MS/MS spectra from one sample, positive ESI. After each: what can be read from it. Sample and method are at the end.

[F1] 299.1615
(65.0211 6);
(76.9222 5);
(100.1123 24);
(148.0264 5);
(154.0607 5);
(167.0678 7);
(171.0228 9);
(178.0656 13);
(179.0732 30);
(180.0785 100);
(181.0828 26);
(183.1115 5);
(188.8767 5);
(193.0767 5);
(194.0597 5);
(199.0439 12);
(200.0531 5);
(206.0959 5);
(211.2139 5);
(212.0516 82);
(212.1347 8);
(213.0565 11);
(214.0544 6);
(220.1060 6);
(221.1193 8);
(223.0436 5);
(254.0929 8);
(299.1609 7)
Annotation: Composition C18H23N2S+; not identified further. Class: Benzothiazines. Eluted at 230 s.

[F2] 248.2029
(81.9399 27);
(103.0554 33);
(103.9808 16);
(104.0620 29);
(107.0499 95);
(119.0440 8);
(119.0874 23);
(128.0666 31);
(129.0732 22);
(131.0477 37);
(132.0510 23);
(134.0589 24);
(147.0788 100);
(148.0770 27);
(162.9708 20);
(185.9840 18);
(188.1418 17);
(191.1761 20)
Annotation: Likely formula C16H25NO ([M+H]+, ion C16H26NO+). Eluted at 210 s.
Candidates for C16H25NO [M+H]+, with the chance of each: 7-OH-DPAT, CCCN(CCC)C1CCc2ccc(O)cc2C1, p=0.29; 8-OH-Dpat, CCCN(CCC)C1CCc2cccc(O)c2C1, p=0.14; CCCN(C(C)C)C1CCc2c(O)cccc2C1, p=0.05; 6-[butyl(ethyl)amino]-5,6,7,8-tetrahydronaphthalen-1-ol, CCCCN(CC)C1CCc2c(O)cccc2C1, p=0.05; something else, p=0.47

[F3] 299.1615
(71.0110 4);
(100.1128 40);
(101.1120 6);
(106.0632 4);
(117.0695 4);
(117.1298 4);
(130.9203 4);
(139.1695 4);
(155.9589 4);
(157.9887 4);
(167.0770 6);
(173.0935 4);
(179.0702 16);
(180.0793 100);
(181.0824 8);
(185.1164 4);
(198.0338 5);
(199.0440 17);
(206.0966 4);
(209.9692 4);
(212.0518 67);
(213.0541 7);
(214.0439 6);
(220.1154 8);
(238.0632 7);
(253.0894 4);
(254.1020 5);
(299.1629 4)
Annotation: Composition C18H23N2S+; not identified further. Eluted at 231 s.

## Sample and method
Mass spectrometer: maXis
Sample metadata: dose: 10 µM; run type: standard; extract: methanol
Project: NIH Pharmacologically Active Library
